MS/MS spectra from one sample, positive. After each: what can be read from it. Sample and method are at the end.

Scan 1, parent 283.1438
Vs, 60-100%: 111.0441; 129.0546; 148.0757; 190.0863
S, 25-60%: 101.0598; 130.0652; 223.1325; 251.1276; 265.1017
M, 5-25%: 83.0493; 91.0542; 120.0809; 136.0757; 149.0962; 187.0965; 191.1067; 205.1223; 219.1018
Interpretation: Ion C17H19N2O2+, likely [M+H]+ of C17H18N2O2; structure open. (p = 0.93). RT = 7.5 min.
Structure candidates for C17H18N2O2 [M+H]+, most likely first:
- N-phenyl-3-[(2-phenylacetyl)amino]propanamide, O=C(Cc1ccccc1)NCCC(=O)Nc1ccccc1 (0.06)
- Nc1ccccc1C(=O)CCNC(=O)Cc1ccccc1 (in silico) (0.04)
- other (0.90)
Peak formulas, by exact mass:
- 83.0493 C5H7O+
- 91.0542 C7H7+
- 101.0598 C5H9O2+
- 111.0441 C6H7O2+
- 120.0809 C8H10N+
- 130.0652 C9H8N+
- 136.0757 C8H10NO+
- 148.0757 C9H10NO+
- 149.0962 C10H13O+
- 190.0863 C11H12NO2+ loss of C6H7N
- 191.1067 C12H15O2+ loss of C5H4N2
- 205.1223 C13H17O2+ loss of C4H2N2

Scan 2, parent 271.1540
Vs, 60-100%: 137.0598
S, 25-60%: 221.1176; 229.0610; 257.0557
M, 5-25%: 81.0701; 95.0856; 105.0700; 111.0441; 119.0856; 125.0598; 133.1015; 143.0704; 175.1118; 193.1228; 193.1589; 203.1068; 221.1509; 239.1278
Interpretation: Ion C14H23O5+, likely [M+H]+ of C14H22O5; structure open. (p = 0.90). RT = 7.6 min.
Peak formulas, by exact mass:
- 81.0701 C6H9+
- 95.0856 C7H11+
- 105.0700 C8H9+
- 111.0441 C6H7O2+
- 119.0856 C9H11+
- 125.0598 C7H9O2+
- 133.1015 C10H13+
- 137.0598 C8H9O2+
- 143.0704 C7H11O3+
- 175.1118 C12H15O+ loss of C2H8O4
- 193.1228 C12H17O2+ loss of C2H6O3
- 193.1589 C13H21O+ loss of CH2O4
- 203.1068 C13H15O2+ loss of CH8O3
- 221.1176 C13H17O3+ loss of CH6O2
- 239.1278 C13H19O4+ loss of CH4O

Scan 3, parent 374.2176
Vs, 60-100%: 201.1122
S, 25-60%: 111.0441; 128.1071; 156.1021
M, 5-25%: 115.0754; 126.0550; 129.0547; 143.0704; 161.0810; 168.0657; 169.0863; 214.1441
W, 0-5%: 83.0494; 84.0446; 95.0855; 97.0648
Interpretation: Tentative composition C18H32NO7+. (p = 0.84). RT = 7.6 min.
Peak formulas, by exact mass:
- 83.0494 C5H7O+
- 84.0446 C4H6NO+
- 111.0441 C6H7O2+
- 115.0754 C6H11O2+
- 126.0550 C6H8NO2+
- 128.1071 C7H14NO+
- 129.0547 C6H9O3+
- 143.0704 C7H11O3+
- 156.1021 C8H14NO2+
- 161.0810 C7H13O4+
- 168.0657 C8H10NO3+
- 169.0863 C9H13O3+
- 201.1122 C10H17O4+
- 214.1441 C11H20NO3+

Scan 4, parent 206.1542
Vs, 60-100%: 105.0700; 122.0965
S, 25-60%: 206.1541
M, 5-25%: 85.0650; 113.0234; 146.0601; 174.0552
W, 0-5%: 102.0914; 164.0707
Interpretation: Ion C13H20NO+, likely [M+H]+ of C13H19NO; structure open. Likely class: Fatty Acyls. (p = 0.97). RT = 7.7 min.
Structure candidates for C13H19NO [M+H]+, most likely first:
- N-(2-phenylethyl)pentanamide, CCCCC(=O)NCCc1ccccc1 (0.19)
- 3-methyl-n-(2-phenylethyl)butanamide, CC(C)CC(=O)NCCc1ccccc1 (0.19)
- 2-Methylbutyric acid 2-phenylethylamide, CCC(C)C(=O)NCCc1ccccc1 (0.03)
- other (0.59)
Peak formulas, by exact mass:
- 85.0650 C5H9O+
- 102.0914 C5H12NO+
- 105.0700 C8H9+
- 122.0965 C8H12N+ loss of C5H8O
- 206.1541 C13H20NO+ precursor

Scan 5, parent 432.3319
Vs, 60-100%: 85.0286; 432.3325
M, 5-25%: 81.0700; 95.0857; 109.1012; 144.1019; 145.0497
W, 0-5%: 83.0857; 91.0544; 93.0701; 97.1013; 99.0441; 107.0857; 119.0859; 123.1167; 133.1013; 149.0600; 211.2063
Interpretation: acylcarnitine; CAR 16:0;O2; C23H45NO6; [M+H]+. RT = 7.8 min.
Peak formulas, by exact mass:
- 81.0700 C6H9+
- 85.0286 C4H5O2+
- 95.0857 C7H11+
- 97.1013 C7H13+
- 107.0857 C8H11+
- 109.1012 C8H13+
- 144.1019 C7H14NO2+
- 145.0497 C6H9O4+
- 432.3325 C23H46NO6+ precursor

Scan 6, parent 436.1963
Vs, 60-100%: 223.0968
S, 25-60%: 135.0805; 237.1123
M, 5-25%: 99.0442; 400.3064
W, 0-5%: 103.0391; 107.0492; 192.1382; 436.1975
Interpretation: Ion C22H30NO8+, likely [M+NH4]+ of C22H26O8; structure open. Likely class: Benzene and substituted derivatives. (p = 0.97). RT = 7.8 min.
Structure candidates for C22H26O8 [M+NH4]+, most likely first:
- COC(=O)C(O)COc1ccc(C(C)(C)c2ccc(OCC(O)C(=O)O)cc2)cc1 (in silico) (0.16)
- COC(COc1ccc(C(C)(C)c2ccc(OCC(O)C(=O)O)cc2)cc1)C(=O)O (in silico) (0.03)
- other (0.81)
Peak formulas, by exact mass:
- 99.0442 C5H7O2+
- 135.0805 C9H11O+
- 223.0968 C12H15O4+
- 237.1123 C13H17O4+
- 436.1975 C22H30NO8+ precursor

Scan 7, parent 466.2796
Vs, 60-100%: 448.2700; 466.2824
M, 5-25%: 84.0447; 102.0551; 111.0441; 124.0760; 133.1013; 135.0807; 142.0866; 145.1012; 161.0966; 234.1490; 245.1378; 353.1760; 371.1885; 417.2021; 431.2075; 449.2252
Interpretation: The ion is C25H40NO7+. (p = 1.00). RT = 7.8 min.
Peak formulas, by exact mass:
- 84.0447 C4H6NO+
- 102.0551 C4H8NO2+
- 111.0441 C6H7O2+
- 124.0760 C7H10NO+
- 133.1013 C10H13+
- 135.0807 C9H11O+
- 142.0866 C7H12NO2+
- 145.1012 C11H13+
- 161.0966 C11H13O+
- 234.1490 C14H20NO2+
- 245.1378 C12H21O5+
- 353.1760 C22H25O4+
- 448.2700 C25H38NO6+ loss of H2O
- 466.2824 C25H40NO7+ precursor

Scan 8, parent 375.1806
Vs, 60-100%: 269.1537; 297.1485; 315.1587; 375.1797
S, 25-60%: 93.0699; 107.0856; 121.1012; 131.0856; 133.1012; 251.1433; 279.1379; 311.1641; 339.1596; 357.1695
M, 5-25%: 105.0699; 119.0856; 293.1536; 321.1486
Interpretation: The ion is C21H27O6+. (p = 1.00). RT = 7.9 min.
Peak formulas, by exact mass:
- 93.0699 C7H9+
- 105.0699 C8H9+
- 107.0856 C8H11+
- 119.0856 C9H11+
- 121.1012 C9H13+
- 131.0856 C10H11+
- 133.1012 C10H13+
- 251.1433 C18H19O+
- 269.1537 C18H21O2+
- 279.1379 C19H19O2+ loss of C2H8O4
- 293.1536 C20H21O2+ loss of CH6O4
- 297.1485 C19H21O3+ loss of C2H6O3
- 311.1641 C20H23O3+ loss of CH2O2 + H2O
- 315.1587 C19H23O4+ loss of C2H4O2
- 321.1486 C21H21O3+ loss of 3 H2O
- 339.1596 C21H23O4+ loss of 2 H2O
- 357.1695 C21H25O5+ loss of H2O
- 375.1797 C21H27O6+ precursor

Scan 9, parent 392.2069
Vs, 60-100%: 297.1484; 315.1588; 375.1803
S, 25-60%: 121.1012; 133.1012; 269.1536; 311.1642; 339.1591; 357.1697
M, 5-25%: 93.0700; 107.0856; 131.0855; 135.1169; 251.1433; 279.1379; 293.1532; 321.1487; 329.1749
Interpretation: Ion C21H30NO6+, likely [M+NH4]+ of C21H26O6; structure open. (p = 0.99). RT = 7.9 min.
Peak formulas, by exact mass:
- 93.0700 C7H9+
- 107.0856 C8H11+
- 121.1012 C9H13+
- 131.0855 C10H11+
- 133.1012 C10H13+
- 135.1169 C10H15+
- 251.1433 C18H19O+
- 269.1536 C18H21O2+
- 279.1379 C19H19O2+
- 293.1532 C20H21O2+ loss of CH9NO4
- 297.1484 C19H21O3+ loss of C2H9NO3
- 311.1642 C20H23O3+ loss of CH7NO3
- 315.1588 C19H23O4+ loss of C2H7NO2
- 321.1487 C21H21O3+ loss of H9NO3
- 329.1749 C20H25O4+ loss of CH5NO2
- 339.1591 C21H23O4+ loss of 2 H2O + NH3
- 357.1697 C21H25O5+ loss of H2O + NH3
- 375.1803 C21H27O6+ loss of NH3

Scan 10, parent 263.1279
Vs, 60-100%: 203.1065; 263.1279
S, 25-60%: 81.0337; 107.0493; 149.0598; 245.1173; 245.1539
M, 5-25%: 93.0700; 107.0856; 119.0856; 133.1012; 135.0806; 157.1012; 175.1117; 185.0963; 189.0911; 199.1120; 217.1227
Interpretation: The ion is C15H19O4+. (p = 1.00). RT = 7.9 min.
Peak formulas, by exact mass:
- 81.0337 C5H5O+
- 93.0700 C7H9+
- 107.0493 C7H7O+
- 107.0856 C8H11+
- 119.0856 C9H11+
- 133.1012 C10H13+
- 135.0806 C9H11O+
- 149.0598 C9H9O2+
- 157.1012 C12H13+
- 175.1117 C12H15O+ loss of C3H4O3
- 185.0963 C13H13O+ loss of C2H6O3
- 189.0911 C12H13O2+ loss of C3H6O2
- 199.1120 C14H15O+ loss of CH2O2 + H2O
- 203.1065 C13H15O2+ loss of C2H4O2
- 217.1227 C14H17O2+ loss of CH2O2
- 245.1173 C15H17O3+ loss of H2O
- 263.1279 C15H19O4+ precursor

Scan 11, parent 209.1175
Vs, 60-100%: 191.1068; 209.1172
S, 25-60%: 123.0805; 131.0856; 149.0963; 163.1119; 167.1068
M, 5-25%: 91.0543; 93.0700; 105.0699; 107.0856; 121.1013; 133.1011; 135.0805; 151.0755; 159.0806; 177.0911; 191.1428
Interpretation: The ion is C12H17O3+. May be an in-source fragment. (p = 1.00). RT = 7.9 min.
Peak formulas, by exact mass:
- 91.0543 C7H7+
- 93.0700 C7H9+
- 105.0699 C8H9+
- 107.0856 C8H11+
- 121.1013 C9H13+ loss of C3H4O3
- 123.0805 C8H11O+ loss of C4H6O2
- 131.0856 C10H11+ loss of C2H6O3
- 133.1011 C10H13+ loss of C2H4O3
- 135.0805 C9H11O+ loss of C3H6O2
- 149.0963 C10H13O+ loss of C2H4O2
- 151.0755 C9H11O2+ loss of C3H6O
- 159.0806 C11H11O+ loss of CH6O2
- 163.1119 C11H15O+ loss of CH2O2
- 167.1068 C10H15O2+ loss of C2H2O
- 177.0911 C11H13O2+ loss of CH4O
- 191.1068 C12H15O2+ loss of H2O
- 209.1172 C12H17O3+ precursor

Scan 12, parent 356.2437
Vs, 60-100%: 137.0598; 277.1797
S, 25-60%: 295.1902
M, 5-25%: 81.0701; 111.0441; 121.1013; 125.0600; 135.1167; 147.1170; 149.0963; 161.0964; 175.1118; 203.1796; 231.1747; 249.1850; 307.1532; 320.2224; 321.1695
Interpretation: The ion is C19H34NO5+. (p = 0.93). RT = 8.0 min.
Peak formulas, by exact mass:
- 81.0701 C6H9+
- 111.0441 C6H7O2+
- 121.1013 C9H13+
- 125.0600 C7H9O2+
- 135.1167 C10H15+
- 137.0598 C8H9O2+
- 147.1170 C11H15+
- 149.0963 C10H13O+
- 161.0964 C11H13O+
- 175.1118 C12H15O+
- 203.1796 C15H23+
- 231.1747 C16H23O+
- 249.1850 C16H25O2+
- 277.1797 C17H25O3+ loss of C2H9NO2
- 295.1902 C17H27O4+ loss of C2H7NO
- 320.2224 C19H30NO3+ loss of 2 H2O

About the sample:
Source given for the study: environmental samples
MS platform: Q Exactive
Sample: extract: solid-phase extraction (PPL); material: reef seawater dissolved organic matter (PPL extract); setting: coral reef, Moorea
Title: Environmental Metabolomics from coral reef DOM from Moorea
